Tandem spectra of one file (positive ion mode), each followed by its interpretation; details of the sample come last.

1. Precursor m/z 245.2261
81.0704 303 C6H9+
93.0703 264 C7H9+
95.0859 347 C7H11+
119.0857 301 C9H11+
121.1013 280 C9H13+
133.1012 470 C10H13+
147.1168 377 C11H15+ loss of C7H14
161.1324 397 C12H17+ loss of C6H12
175.1481 271 C13H19+ loss of C5H10
245.2262 999 precursor
-> Ion formula C18H29+; adduct and structure open. tR 634 s.

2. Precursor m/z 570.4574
74.0971 45
87.0446 42 C4H7O2+
89.0602 999 C4H9O2+
133.0860 508 C6H13O3+
177.1122 126 C8H17O4+
371.2275 44 C16H35O9+
-> Likely formula C29H60O9 ([M+NH4]+, ion C29H64NO9+). Likely class: Organooxygen compounds. tR 635 s.
Ranked candidates for C29H60O9 [M+NH4]+: CCCCCCCCCCCC(C)OCCOCCOCCOCCOCCOCCOCCOCCO, p=26%; CCCCCCCCCCCCCOCCOCCOCCOCCOCCOCCOCCOCCO, p=14%; CCCCCCCCCCC(CC)OCCOCCOCCOCCOCCOCCOCCOCCO (in silico), p=4%; CCCCCCC(CCCCCC)OCCOCCOCCOCCOCCOCCOCCOCCO (in silico), p=3%; not listed, p=53%

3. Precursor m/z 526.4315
74.0970 31
89.0602 999
133.0860 536
177.1121 123
327.2015 74 C14H31O8+
-> Likely formula C27H56O8 ([M+NH4]+, ion C27H60NO8+). Likely class: Organooxygen compounds. tR 636 s.
Ranked candidates for C27H56O8 [M+NH4]+: CCCCCCCCCCCCCOCCOCCOCCOCCOCCOCCOCCO, p=19%; CCCCCCCCCCCC(C)OCCOCCOCCOCCOCCOCCOCCO (in silico), p=10%; not listed, p=71%

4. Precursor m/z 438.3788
89.0602 999
133.0860 509
151.0966 36
177.1124 75
195.1230 39
239.1488 246 C10H23O6+
-> Likely formula C23H48O6 ([M+NH4]+, ion C23H52NO6+). Likely class: Organooxygen compounds. tR 639 s.
Ranked candidates for C23H48O6 [M+NH4]+: 2-[2-[2-[2-(2-tridecoxyethoxy)ethoxy]ethoxy]ethoxy]ethanol, CCCCCCCCCCCCCOCCOCCOCCOCCOCCO, p=14%; CCCCCCCCCCCC(C)OCCOCCOCCOCCOCCO (in silico), p=9%; CCCCCCCC(CCCCC)OCCOCCOCCOCCOCCO, p=3%; not listed, p=74%

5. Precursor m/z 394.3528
57.0707 40 C4H9+
74.0973 36
89.0602 999
107.0706 84 C4H11O3+
133.0860 418
151.0968 69 C6H15O4+
177.1123 64
195.1228 440 C8H19O5+
-> Likely formula C21H44O5 ([M+NH4]+, ion C21H48NO5+). Likely class: Organooxygen compounds. tR 640 s.
Ranked candidates for C21H44O5 [M+NH4]+: 2-[2-[2-(2-tridecoxyethoxy)ethoxy]ethoxy]ethanol, CCCCCCCCCCCCCOCCOCCOCCOCCO, p=13%; 2-[2-[2-(2-tridecan-7-yloxyethoxy)ethoxy]ethoxy]ethanol, CCCCCCC(CCCCCC)OCCOCCOCCOCCO, p=6%; CCCCCCCCCCCC(C)OCCOCCOCCOCCO (in silico), p=4%; not listed, p=77%

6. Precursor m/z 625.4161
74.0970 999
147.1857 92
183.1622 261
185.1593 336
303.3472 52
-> Not annotated. tR 641 s.

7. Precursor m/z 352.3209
67.0549 601 C5H7+
69.0705 381 C5H9+
74.0971 369
80.9484 262
81.0704 915 C6H9+
83.0861 290 C6H11+
95.0860 999 C7H11+
109.1016 462 C8H13+
123.1167 259 C9H15+
335.2942 470
-> Ion formula C22H42NO2+; adduct and structure open. Likely class: Fatty Acyls. tR 642 s.

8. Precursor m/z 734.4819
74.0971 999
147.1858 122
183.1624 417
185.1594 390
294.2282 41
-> Not annotated. tR 649 s.

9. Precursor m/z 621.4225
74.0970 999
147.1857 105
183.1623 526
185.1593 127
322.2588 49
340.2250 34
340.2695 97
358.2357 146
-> Not annotated. tR 651 s.

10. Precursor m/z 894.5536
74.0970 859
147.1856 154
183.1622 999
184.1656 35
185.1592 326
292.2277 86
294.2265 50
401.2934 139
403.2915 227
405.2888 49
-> No confident match or formula. tR 652 s.

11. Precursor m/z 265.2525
55.0549 420 C4H7+
69.0705 999 C5H9+
81.0705 517 C6H9+
83.0861 867 C6H11+
95.0860 656 C7H11+
97.1016 726 C7H13+
121.1013 361 C9H13+
135.1168 395 C10H15+
218.9836 401
265.2525 689 precursor
-> Likely formula C18H34O2 ([M+H-H2O]+, ion C18H33O+). Likely class: Fatty Acyls. tR 653 s.

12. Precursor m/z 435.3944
56.0502 60 C3H6N+
57.0706 88 C4H9+
69.0703 41 C5H9+
71.0861 50 C5H11+
74.0971 64 C4H12N+
85.1016 41 C6H13+
89.0602 236
109.1016 97 C8H13+
154.1227 999 C9H16NO+
171.1492 550 C9H19N2O+
-> Ion formula C27H51N2O2+; adduct and structure open. tR 658 s.

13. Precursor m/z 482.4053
57.0707 95 C4H9+
74.0970 398
89.0603 999
133.0862 491
158.8343 59
177.1104 86
218.0812 183
218.1083 127
283.1761 90 C12H27O7+
303.3298 64
-> Ion formula C25H56NO7+; adduct and structure open. Likely class: Organooxygen compounds. tR 664 s.

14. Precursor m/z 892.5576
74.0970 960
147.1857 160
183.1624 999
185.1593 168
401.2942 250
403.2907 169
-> No confident match or formula. tR 678 s.

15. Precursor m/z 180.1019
68.0568 36
73.0290 999 C3H5O2+
108.0812 932 C7H10N+ loss of C3H4O2
119.9694 42
134.0965 57 C9H12N+ loss of CH2O2
138.1035 41
144.0998 36
180.1019 669 precursor
-> Ion formula C10H14NO2+; adduct and structure open. tR 680 s.
Ranked candidates for C10H13NO2 [M+H]+: 3-hydroxy-N-(4-methylphenyl)propanamide, Cc1ccc(NC(=O)CCO)cc1, p=7%; 5-(3-hydroxypropionyl)-2,3-dihydro-1H-pyrrolizine, O=C(CCO)c1ccc2n1CCC2, p=3%; not listed, p=90%

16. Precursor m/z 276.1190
72.0448 133 C3H6NO+
73.0290 999 C3H5O2+
80.9484 91
90.0554 172 C3H8NO2+
119.9568 55
159.1331 55
204.0973 107
222.0666 57
276.1186 768 precursor
-> Ion formula C10H18N3O6+; adduct and structure open. tR 681 s.

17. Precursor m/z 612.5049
57.0705 284 C4H9+
71.0861 373 C5H11+
73.0655 71 C4H9O+
74.0969 218
85.1020 213 C6H13+
89.0602 999
97.1017 77 C7H13+
111.1174 63 C8H15+
133.0859 394
177.1125 75
-> Ion formula C32H70NO9+; adduct and structure open. Likely class: Organooxygen compounds. tR 681 s.

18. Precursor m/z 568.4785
57.0705 252 C4H9+
71.0861 183 C5H11+
73.0653 57 C4H9O+
74.0970 999
85.1017 140 C6H13+
89.0602 627
132.0548 168
133.0860 233
177.1120 45
303.3394 45
-> Ion formula C30H66NO8+; adduct and structure open. Likely class: Organooxygen compounds. tR 683 s.

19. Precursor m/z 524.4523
57.0706 272 C4H9+
71.0862 269 C5H11+
73.0652 68 C4H9O+
74.0971 308
80.9483 51
85.1016 223 C6H13+
89.0602 999
97.1018 50 C7H13+
133.0861 358
177.1120 86
-> Ion formula C28H62NO7+; adduct and structure open. Likely class: Organooxygen compounds. tR 683 s.

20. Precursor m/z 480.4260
57.0705 352 C4H9+
71.0862 372 C5H11+
74.0970 561
85.1018 198 C6H13+
89.0602 999
99.1170 43 C7H15+
133.0860 439
177.1117 98
239.1492 86 C10H23O6+
463.5619 36
-> Ion formula C26H58NO6+; adduct and structure open. Likely class: Organooxygen compounds. tR 683 s.

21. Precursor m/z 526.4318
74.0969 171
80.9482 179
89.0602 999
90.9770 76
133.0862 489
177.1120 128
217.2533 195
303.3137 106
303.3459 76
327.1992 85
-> Likely formula C27H56O8 ([M+NH4]+, ion C27H60NO8+). Likely class: Organooxygen compounds. tR 694 s.
Ranked candidates for C27H56O8 [M+NH4]+: CCCCCCCCCCCCCOCCOCCOCCOCCOCCOCCOCCO, p=30%; CC(C)CCCCCCCCCCOCCOCCOCCOCCOCCOCCOCCO, p=7%; CCCCCCCCCCCC(C)OCCOCCOCCOCCOCCOCCOCCO (in silico), p=4%; not listed, p=59%

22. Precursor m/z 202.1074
73.0290 999 C3H5O2+
84.0812 31
130.0864 452 C6H12NO2+ loss of C3H4O2
202.1073 442 precursor
-> Ion formula C9H16NO4+; adduct and structure open. Likely class: Carboxylic acids and derivatives. tR 698 s.

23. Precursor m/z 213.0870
50.9845 51
73.0290 999 C3H5O2+
141.0660 674 C6H9N2O2+ loss of C3H4O2
141.8772 60
213.0870 501 precursor
-> Likely formula C9H12N2O4 ([M+H]+, ion C9H13N2O4+). tR 703 s.

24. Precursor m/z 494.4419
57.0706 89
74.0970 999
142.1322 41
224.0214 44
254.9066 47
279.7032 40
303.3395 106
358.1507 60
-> Unassigned. tR 706 s.

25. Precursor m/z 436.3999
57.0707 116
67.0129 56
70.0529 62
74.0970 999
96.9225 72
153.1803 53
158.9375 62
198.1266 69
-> No annotation. tR 713 s.

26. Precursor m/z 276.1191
59.9126 45
72.0451 123 C3H6NO+
73.0290 999 C3H5O2+
90.0554 215 C3H8NO2+
97.9599 53
204.0981 131 C7H14N3O4+ loss of C3H4O2
254.1163 58
276.1190 883 precursor
-> Ion formula C10H18N3O6+; adduct and structure open. tR 728 s.

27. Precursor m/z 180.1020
73.0290 999 C3H5O2+
94.8903 58
108.0811 889 C7H10N+ loss of C3H4O2
134.0965 58 C9H12N+ loss of CH2O2
141.0446 54
180.1016 696 precursor
-> Ion formula C10H14NO2+; adduct and structure open. tR 735 s.
Ranked candidates for C10H13NO2 [M+H]+: 3-hydroxy-N-(4-methylphenyl)propanamide, Cc1ccc(NC(=O)CCO)cc1, p=7%; 5-(3-hydroxypropionyl)-2,3-dihydro-1H-pyrrolizine, O=C(CCO)c1ccc2n1CCC2, p=3%; not listed, p=90%

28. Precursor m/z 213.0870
73.0290 999 C3H5O2+
88.8717 46
128.9734 49
141.0658 691 C6H9N2O2+ loss of C3H4O2
146.9303 47
213.0871 417 precursor
-> Likely formula C9H12N2O4 ([M+H]+, ion C9H13N2O4+). tR 737 s.

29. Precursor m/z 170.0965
57.0454 33
92.0499 140 C6H6N+ loss of C6H6
93.0577 113 C6H7N+•
114.1277 111
139.1827 33
170.0965 999 precursor
-> Ion formula C12H12N+; adduct and structure open. Likely class: Benzene and substituted derivatives. tR 747 s.

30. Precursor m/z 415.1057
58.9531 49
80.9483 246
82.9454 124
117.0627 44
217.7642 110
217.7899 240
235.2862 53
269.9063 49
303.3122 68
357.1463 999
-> No annotation. tR 754 s.

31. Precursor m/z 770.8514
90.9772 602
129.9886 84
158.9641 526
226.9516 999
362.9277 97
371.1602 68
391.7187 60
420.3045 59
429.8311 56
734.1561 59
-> No confident match or formula. tR 769 s.

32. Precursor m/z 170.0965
55.0733 24
57.0453 36
92.0500 142 C6H6N+ loss of C6H6
93.0580 131 C6H7N+•
109.0328 25
114.1281 46
170.0965 999 precursor
-> Ion formula C12H12N+; adduct and structure open. Likely class: Benzene and substituted derivatives. tR 793 s.

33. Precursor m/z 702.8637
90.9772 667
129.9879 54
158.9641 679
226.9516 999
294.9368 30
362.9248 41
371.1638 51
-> Not annotated. tR 803 s.

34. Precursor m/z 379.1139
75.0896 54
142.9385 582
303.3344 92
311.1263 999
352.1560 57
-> Not annotated. tR 805 s.

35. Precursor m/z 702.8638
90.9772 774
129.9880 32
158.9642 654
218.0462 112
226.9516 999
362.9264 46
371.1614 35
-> Unassigned. tR 819 s.

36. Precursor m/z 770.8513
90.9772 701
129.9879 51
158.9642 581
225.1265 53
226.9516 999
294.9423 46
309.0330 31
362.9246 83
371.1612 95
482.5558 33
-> Unknown. tR 820 s.

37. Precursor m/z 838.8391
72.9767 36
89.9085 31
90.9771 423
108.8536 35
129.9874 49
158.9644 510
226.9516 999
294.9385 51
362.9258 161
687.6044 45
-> Unassigned. tR 822 s.

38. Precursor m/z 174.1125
73.0291 966 C3H5O2+
84.0812 167 C5H10N+ loss of C3H6O3
102.0918 938 C5H12NO+ loss of C3H4O2
118.0655 87
128.1071 58 C7H14NO+ loss of CH2O2
132.0808 239
144.0808 43
145.0887 62
159.1047 85
174.1123 999 precursor
-> Best ion formula, uncertain: C8H16NO3+. tR 836 s.

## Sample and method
Source given for the study: environmental samples
MS platform: Q Exactive
Preparation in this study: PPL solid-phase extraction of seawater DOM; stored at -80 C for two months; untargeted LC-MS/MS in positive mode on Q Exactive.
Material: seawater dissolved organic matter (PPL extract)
Setting: CTD cast seawater
Method: LC-MS/MS positive mode, Q Exactive
Title: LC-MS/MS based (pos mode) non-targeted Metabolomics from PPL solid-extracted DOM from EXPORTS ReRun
